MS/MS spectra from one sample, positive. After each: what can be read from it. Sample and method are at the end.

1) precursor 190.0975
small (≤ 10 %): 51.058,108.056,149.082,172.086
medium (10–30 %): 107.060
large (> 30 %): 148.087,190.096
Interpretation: Ion formula probably C10H12N3O+. tR 11.7 min.
Assigned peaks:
- 190.096 C10H12N3O+ (precursor)
- 172.086 C10H10N3+
- 148.087 C8H10N3+
- 108.056 C5H6N3+
- 107.060 C6H7N2+

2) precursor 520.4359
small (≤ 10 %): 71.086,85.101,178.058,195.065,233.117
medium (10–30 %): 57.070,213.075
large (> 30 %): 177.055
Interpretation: C32H58NO4+; most likely C32H54O4 as [M+NH4]+. No structure assigned. tR 10.0 min.
Assigned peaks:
- 233.117 C14H17O3+
- 195.065 C10H11O4+
- 177.055 C10H9O3+
- 57.070 C4H9+

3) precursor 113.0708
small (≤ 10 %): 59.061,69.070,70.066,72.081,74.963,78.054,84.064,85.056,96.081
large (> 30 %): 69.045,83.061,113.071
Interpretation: Ion formula C5H9N2O+; adduct and structure open. tR 11.7 min.
Ranked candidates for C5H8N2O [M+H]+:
- OCCn1ccnc1: 0.14
- not listed: 0.86
Assigned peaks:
- 113.071 C5H9N2O+ (precursor)
- 83.061 C4H7N2+
- 70.066 C4H8N+
- 69.045 C3H5N2+
- 59.061 C2H7N2+

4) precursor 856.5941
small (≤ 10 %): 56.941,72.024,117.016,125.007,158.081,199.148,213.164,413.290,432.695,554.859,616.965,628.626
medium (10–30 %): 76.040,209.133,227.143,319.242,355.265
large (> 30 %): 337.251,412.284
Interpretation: C50H82NO10+; most likely C50H81NO10 as [M+H]+. No structure assigned. tR 6.6 min.
Ranked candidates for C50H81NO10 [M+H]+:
- CC(CCC(=O)OC1CCC2(C)C(C1)CC(O)C1C2CC(O)C2(C)C(C(C)CCC(=O)NCC(=O)O)CCC12)C1CCC2C3C(O)CC4CC(O)CCC4(C)C3CC(O)C12C: 0.49
- CC(CCC(=O)NCC(=O)OC1CCC2(C)C(C1)CC(O)C1C2CC(O)C2(C)C(C(C)CCC(=O)O)CCC12)C1CCC2C3C(O)CC4CC(O)CCC4(C)C3CC(O)C12C: 0.25
- not listed: 0.26
Assigned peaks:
- 412.284 C26H38NO3+
- 319.242 C24H31+
- 227.143 C16H19O+
- 213.164 C16H21+
- 209.133 C16H17+
- 199.148 C15H19+
- 158.081 C7H12NO3+
- 76.040 C2H6NO2+

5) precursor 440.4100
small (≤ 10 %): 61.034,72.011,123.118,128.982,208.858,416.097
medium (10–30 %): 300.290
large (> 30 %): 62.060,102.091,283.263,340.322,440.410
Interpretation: C27H54NO3+; most likely C27H53NO3 as [M+H]+. No structure assigned. tR 7.0 min.
Ranked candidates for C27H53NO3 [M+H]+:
- CCCCCCCCCCCCCCCC(=O)OCCN1C(C)(C)CC(O)CC1(C)C (in silico): 0.20
- not listed: 0.80
Assigned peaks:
- 440.410 C27H54NO3+ (precursor)
- 340.322 C21H42NO2+
- 300.290 C18H38NO2+
- 283.263 C18H35O2+
- 123.118 C9H15+
- 102.091 C5H12NO+
- 62.060 C2H8NO+

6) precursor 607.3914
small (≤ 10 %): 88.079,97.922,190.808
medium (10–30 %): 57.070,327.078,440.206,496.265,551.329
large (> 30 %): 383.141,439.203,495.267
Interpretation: C38H56O4P+; most likely C38H55O4P as [M+H]+. No structure assigned. Class: Organic phosphoric acids and derivatives. tR 10.5 min.
Ranked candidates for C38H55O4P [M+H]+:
- CC(C)(C)c1ccc(OP(=O)(Oc2ccc(C(C)(C)C)cc2C(C)(C)C)Oc2ccc(C(C)(C)C)cc2C(C)(C)C)cc1 (in silico): 0.15
- (2-tert-butylphenyl) bis(2,4-ditert-butylphenyl) phosphate, CC(C)(C)c1ccc(OP(=O)(Oc2ccccc2C(C)(C)C)Oc2ccc(C(C)(C)C)cc2C(C)(C)C)c(C(C)(C)C)c1: 0.14
- not listed: 0.71
Assigned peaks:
- 551.329 C34H48O4P+
- 495.267 C30H40O4P+
- 439.203 C26H32O4P+
- 383.141 C22H24O4P+
- 327.078 C18H16O4P+
- 57.070 C4H9+

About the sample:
MS platform: Q Exactive
Study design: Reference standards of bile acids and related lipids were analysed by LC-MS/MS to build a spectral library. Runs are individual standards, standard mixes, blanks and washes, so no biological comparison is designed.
This injection: material: glycocholic acid; run type: standard; method: C18 reverse phase, positive ESI, Q Exactive
Dataset: ONR Primary Bile acids
Keywords: GNPS, Metabolomics, Bile acids
